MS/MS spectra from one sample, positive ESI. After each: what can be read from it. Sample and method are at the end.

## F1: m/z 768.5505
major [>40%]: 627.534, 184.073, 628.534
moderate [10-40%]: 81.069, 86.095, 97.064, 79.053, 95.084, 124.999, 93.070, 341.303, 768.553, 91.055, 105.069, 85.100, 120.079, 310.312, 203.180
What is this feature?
Ion formula C43H79NO8P+; adduct and structure open. Likely class: Glycerophospholipids. Retention time: 165 s.
Peaks: 79.053: C6H7+ | 81.069: C6H9+ | 85.100: C6H13+ | 86.095: C5H12N+ | 91.055: C7H7+ | 93.070: C7H9+ | 95.084: C7H11+ | 97.064: C6H9O+ | 105.069: C8H9+ | 120.079: C8H10N+ | 341.303: C21H41O3+ | 627.534: C41H71O4+ | 768.553: precursor

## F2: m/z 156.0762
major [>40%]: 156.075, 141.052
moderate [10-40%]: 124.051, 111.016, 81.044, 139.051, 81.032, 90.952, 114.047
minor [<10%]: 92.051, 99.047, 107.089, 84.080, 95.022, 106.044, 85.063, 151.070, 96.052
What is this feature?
C6H10N3O2+; most likely C6H9N3O2 as [M+H]+. No structure assigned. Retention time: 148 s.
Peaks: 81.032: C5H5O+ | 81.044: C4H5N2+ | 84.080: C5H10N+ | 95.022: C4H3N2O+ | 124.051: C5H6N3O+ | 156.075: precursor

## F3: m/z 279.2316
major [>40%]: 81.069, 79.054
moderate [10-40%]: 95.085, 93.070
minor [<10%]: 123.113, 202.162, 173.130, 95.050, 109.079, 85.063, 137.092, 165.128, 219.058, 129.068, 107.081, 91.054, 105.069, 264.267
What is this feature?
Ion formula C18H31O2+; adduct and structure open. Retention time: 220 s.
Peaks: 79.054: C6H7+ | 81.069: C6H9+ | 85.063: C5H9O+ | 91.054: C7H7+ | 93.070: C7H9+ | 95.050: C6H7O+ | 95.085: C7H11+ | 105.069: C8H9+

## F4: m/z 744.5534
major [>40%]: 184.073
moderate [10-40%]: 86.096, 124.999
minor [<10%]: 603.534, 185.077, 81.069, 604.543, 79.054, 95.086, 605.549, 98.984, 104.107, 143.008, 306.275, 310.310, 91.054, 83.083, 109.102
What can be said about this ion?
Ion formula C41H79NO8P+; adduct and structure open. Likely class: Glycerophospholipids. Retention time: 220 s.
Peaks: 86.096: C5H12N+ | 603.534: C39H71O4+

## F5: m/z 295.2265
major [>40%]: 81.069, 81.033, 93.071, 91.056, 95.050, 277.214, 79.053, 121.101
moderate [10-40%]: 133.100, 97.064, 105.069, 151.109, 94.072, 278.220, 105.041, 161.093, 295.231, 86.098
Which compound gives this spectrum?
The ion is best explained as C18H31O3+. Retention time: 189 s.
Peaks: 79.053: C6H7+ | 81.033: C5H5O+ | 81.069: C6H9+ | 93.071: C7H9+ | 97.064: C6H9O+ | 105.069: C8H9+ | 121.101: C9H13+ | 133.100: C10H13+ | 277.214: C18H29O2+

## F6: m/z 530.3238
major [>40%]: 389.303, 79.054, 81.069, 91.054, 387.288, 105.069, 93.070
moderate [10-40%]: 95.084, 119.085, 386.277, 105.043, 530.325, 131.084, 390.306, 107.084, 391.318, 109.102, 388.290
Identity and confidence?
[M+H]+ of LPE 22:4, C27H48NO7P (rule-based lipid annotation). The chain is known only by its carbons and double bonds. Retention time: 188 s.
Peaks: 79.054: C6H7+ | 81.069: C6H9+ | 91.054: C7H7+ | 93.070: C7H9+ | 95.084: C7H11+ | 105.069: C8H9+ | 107.084: C8H11+ | 109.102: C8H13+ | 119.085: C9H11+ | 131.084: C10H11+ | 386.277: C21H41NO3P+ | 387.288: C25H39O3+ | 389.303: C25H41O3+ | 391.318: C25H43O3+ | 530.325: precursor

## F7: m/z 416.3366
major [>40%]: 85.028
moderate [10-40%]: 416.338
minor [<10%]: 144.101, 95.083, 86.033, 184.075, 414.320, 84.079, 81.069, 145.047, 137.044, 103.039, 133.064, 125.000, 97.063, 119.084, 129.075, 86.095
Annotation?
acylcarnitine; CAR 16:0;O; C23H45NO5; [M+H]+. The places of the oxygens and of any double bond are not determined. Retention time: 176 s.
Peaks: 85.028: C4H5O2+ | 144.101: C7H14NO2+ | 416.338: precursor

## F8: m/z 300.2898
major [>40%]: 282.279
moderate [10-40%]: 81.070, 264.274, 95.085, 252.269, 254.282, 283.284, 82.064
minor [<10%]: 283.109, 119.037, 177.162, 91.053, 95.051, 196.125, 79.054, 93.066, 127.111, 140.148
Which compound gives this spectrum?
Ion formula C18H38NO2+; adduct and structure open. Retention time: 207 s.
Peaks: 79.054: C6H7+ | 81.070: C6H9+ | 82.064: C5H8N+ | 91.053: C7H7+ | 95.085: C7H11+ | 127.111: C8H15O+ | 252.269: C17H34N+ | 254.282: C17H36N+ | 282.279: C18H36NO+

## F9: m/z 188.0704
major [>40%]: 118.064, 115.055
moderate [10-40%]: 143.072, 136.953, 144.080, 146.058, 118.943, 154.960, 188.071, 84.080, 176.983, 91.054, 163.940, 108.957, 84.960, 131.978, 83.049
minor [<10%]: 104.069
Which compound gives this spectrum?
Ion formula C11H10NO2+; adduct and structure open. Retention time: 99 s.
Peaks: 83.049: C5H7O+ | 91.054: C7H7+ | 115.055: C9H7+ | 118.064: C8H8N+ | 144.080: C10H10N+ | 188.071: precursor

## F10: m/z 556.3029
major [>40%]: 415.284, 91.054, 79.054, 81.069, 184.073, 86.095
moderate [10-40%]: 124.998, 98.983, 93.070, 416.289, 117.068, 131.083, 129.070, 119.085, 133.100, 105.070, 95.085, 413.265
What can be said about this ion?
Ion formula C28H47NO8P+; adduct and structure open. Likely class: Glycerophospholipids. Retention time: 184 s.
Peaks: 79.054: C6H7+ | 81.069: C6H9+ | 86.095: C5H12N+ | 91.054: C7H7+ | 93.070: C7H9+ | 95.085: C7H11+ | 98.983: H4O4P+ | 105.070: C8H9+ | 117.068: C9H9+ | 119.085: C9H11+ | 129.070: C10H9+ | 133.100: C10H13+ | 415.284: C26H39O4+

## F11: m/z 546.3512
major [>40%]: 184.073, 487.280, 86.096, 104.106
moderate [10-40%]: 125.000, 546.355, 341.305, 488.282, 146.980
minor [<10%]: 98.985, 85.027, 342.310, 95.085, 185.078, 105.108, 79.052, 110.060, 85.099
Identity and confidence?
Ion formula C26H54NNaO7P+; adduct and structure open. Likely class: Glycerophospholipids. Retention time: 197 s.
Peaks: 86.096: C5H12N+ | 95.085: C7H11+ | 104.106: C5H14NO+ | 146.980: C2H5NaO4P+ | 341.305: C21H41O3+ | 487.280: C23H45NaO7P+ | 546.355: precursor

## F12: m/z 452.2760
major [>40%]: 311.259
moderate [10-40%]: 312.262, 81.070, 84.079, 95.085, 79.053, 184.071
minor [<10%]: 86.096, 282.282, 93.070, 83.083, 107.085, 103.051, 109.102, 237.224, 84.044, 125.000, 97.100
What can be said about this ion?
Ion formula C21H43NO7P+; adduct and structure open. Likely class: Glycerophospholipids. Retention time: 167 s.
Peaks: 79.053: C6H7+ | 81.070: C6H9+ | 84.044: C4H6NO+ | 84.079: C5H10N+ | 86.096: C5H12N+ | 93.070: C7H9+ | 95.085: C7H11+ | 97.100: C7H13+ | 107.085: C8H11+ | 109.102: C8H13+ | 311.259: C19H35O3+

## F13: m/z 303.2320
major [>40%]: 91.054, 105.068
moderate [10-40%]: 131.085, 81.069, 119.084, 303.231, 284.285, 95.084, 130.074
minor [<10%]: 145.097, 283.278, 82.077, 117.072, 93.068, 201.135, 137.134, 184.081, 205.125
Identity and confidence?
Ion formula C20H31O2+; adduct and structure open. Retention time: 192 s.
Peaks: 81.069: C6H9+ | 91.054: C7H7+ | 93.068: C7H9+ | 95.084: C7H11+ | 105.068: C8H9+ | 119.084: C9H11+ | 131.085: C10H11+ | 303.231: precursor

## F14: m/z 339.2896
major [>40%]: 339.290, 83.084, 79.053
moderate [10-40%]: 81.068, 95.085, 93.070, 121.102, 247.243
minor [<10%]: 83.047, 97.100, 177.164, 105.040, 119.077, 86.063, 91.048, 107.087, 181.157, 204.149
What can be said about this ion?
Lipid MG 18:1 (C21H40O4, [M+H-H2O]+); chains and positions are not fixed. Retention time: 230 s.
Peaks: 79.053: C6H7+ | 81.068: C6H9+ | 83.084: C6H11+ | 93.070: C7H9+ | 95.085: C7H11+ | 97.100: C7H13+ | 121.102: C9H13+ | 177.164: C13H21+ | 181.157: C12H21O+ | 247.243: C18H31+ | 339.290: precursor

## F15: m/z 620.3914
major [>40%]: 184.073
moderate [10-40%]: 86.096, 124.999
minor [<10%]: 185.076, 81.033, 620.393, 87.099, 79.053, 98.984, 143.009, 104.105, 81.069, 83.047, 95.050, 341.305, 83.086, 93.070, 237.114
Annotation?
Ion formula C31H59NO9P+; adduct and structure open. Likely class: Glycerophospholipids. Retention time: 195 s.
Peaks: 81.033: C5H5O+ | 86.096: C5H12N+ | 620.393: precursor

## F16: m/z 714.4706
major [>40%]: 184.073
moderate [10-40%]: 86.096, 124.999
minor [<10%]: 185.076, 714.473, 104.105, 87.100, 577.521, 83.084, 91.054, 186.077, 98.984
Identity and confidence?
Ion formula C38H69NO9P+; adduct and structure open. Likely class: Glycerophospholipids. Retention time: 235 s.
Peaks: 86.096: C5H12N+ | 714.473: precursor

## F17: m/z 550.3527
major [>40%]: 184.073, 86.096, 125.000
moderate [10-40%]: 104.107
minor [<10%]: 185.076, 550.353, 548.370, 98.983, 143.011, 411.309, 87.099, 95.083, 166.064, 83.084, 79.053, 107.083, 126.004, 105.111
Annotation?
Ion formula C27H53NO8P+; adduct and structure open. Likely class: Glycerophospholipids. Retention time: 191 s.
Peaks: 86.096: C5H12N+ | 98.983: H4O4P+ | 104.107: C5H14NO+ | 550.353: precursor

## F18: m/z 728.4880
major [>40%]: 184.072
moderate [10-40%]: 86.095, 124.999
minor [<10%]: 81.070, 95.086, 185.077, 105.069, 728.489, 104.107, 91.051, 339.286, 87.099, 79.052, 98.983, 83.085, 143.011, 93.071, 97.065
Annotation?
Unknown. Retention time: 246 s.

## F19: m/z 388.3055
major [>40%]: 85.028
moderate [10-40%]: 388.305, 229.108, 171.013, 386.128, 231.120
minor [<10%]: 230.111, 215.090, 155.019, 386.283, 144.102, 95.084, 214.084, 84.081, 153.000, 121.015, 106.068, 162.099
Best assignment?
[M+H]+ of CAR 14:0;O, C21H41NO5 (rule-based lipid annotation). Retention time: 163 s.
Peaks: 84.081: C5H10N+ | 85.028: C4H5O2+ | 95.084: C7H11+ | 144.102: C7H14NO2+ | 231.120: C11H19O5+ | 388.305: precursor

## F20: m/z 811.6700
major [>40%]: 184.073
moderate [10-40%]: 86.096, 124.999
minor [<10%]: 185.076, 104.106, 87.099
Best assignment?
Lipid: SM 42:3;O2 (C47H91N2O6P, [M+H]+). Retention time: 218 s.
Peaks: 86.096: C5H12N+

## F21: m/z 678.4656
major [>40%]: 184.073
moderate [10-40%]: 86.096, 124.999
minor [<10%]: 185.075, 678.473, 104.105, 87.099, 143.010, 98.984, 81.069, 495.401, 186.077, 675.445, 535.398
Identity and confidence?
Ion formula C35H69NO9P+; adduct and structure open. Likely class: Glycerophospholipids. Retention time: 225 s.
Peaks: 86.096: C5H12N+ | 678.473: precursor

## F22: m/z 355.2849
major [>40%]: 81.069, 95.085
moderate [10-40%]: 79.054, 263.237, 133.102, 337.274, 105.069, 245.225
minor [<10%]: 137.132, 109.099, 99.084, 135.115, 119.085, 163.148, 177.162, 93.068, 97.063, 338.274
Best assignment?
Level 3: C21H38O4 | [M+H]+ | MG 18:2 or isomer. Class: monoacylglycerol. Retention time: 213 s.
Peaks: 79.054: C6H7+ | 81.069: C6H9+ | 93.068: C7H9+ | 95.085: C7H11+ | 105.069: C8H9+ | 109.099: C8H13+ | 119.085: C9H11+ | 133.102: C10H13+ | 135.115: C10H15+ | 137.132: C10H17+ | 163.148: C12H19+ | 177.162: C13H21+ | 245.225: C18H29+ | 263.237: C18H31O+ | 337.274: C21H37O3+

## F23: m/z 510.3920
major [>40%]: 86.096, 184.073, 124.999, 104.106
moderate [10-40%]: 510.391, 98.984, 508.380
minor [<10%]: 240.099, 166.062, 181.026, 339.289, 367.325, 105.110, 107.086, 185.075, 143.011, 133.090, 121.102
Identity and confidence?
Level 3: C26H56NO6P | [M+H]+ | LPC O-18:0 or isomer. Compound class: ether lysophosphatidylcholine. Retention time: 202 s.
Peaks: 86.096: C5H12N+ | 98.984: H4O4P+ | 104.106: C5H14NO+ | 166.062: C5H13NO3P+ | 510.391: precursor

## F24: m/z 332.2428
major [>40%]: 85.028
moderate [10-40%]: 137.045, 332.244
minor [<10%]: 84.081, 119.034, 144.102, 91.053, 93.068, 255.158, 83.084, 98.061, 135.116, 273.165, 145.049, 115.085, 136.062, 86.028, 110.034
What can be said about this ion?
Level 3: CAR 10:0;O | C17H33NO5 | [M+H]+. Retention time: 147 s.
Peaks: 84.081: C5H10N+ | 85.028: C4H5O2+ | 119.034: C4H7O4+ | 144.102: C7H14NO2+ | 332.244: precursor

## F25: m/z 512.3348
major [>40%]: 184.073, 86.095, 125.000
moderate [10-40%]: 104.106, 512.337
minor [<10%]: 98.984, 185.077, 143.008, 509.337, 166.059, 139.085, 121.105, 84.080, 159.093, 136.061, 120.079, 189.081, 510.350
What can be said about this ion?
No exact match. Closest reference: PC 16:0 ([M+H]+ 510.3190), shifted by +2.0157 (+H2). (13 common, 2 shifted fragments) Formula C24H50NO8P, [M+H]+. Reads as two more hydrogens (a reduced form). The link is tentative. Retention time: 169 s.
Peaks: 86.095: C5H12N+ | 98.984: H4O4P+ | 104.106: C5H14NO+ | 143.008: C2H8O5P+ | 512.337: precursor

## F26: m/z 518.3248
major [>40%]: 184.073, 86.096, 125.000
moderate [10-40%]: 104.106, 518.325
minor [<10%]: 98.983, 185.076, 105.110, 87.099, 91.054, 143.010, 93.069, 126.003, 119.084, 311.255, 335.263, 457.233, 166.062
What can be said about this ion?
Level 3: LPC 18:3 | C26H48NO7P | [M+H]+. The chain is known only by its carbons and double bonds. Retention time: 169 s.
Peaks: 86.096: C5H12N+ | 98.983: H4O4P+ | 104.106: C5H14NO+ | 518.325: precursor

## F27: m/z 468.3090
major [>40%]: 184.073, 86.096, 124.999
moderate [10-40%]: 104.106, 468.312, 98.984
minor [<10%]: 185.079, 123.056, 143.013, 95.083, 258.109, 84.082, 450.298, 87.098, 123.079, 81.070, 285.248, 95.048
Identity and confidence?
[M+H]+ of LPC 14:0, C22H46NO7P (rule-based lipid annotation). Branching and the place of the chain on the backbone are not determined. Retention time: 166 s.
Peaks: 86.096: C5H12N+ | 98.984: H4O4P+ | 104.106: C5H14NO+

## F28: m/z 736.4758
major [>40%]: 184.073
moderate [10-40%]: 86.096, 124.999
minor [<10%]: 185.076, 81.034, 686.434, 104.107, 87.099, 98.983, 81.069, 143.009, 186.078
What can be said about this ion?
No confident match or formula. Retention time: 211 s.

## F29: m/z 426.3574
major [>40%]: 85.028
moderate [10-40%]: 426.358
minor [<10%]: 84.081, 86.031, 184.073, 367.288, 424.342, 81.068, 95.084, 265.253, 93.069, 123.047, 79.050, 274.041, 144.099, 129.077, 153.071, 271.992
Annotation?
Ion formula C25H48NO4+; adduct and structure open. Likely class: Fatty Acyls. Retention time: 216 s.
Peaks: 84.081: C5H10N+ | 85.028: C4H5O2+ | 426.358: precursor

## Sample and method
Organism or sample type: Mus musculus
Mass spectrometer: maXis
Preparation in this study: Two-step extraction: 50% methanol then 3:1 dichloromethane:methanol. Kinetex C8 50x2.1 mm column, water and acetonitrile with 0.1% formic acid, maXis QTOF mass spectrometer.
Material: heart tissue
Health: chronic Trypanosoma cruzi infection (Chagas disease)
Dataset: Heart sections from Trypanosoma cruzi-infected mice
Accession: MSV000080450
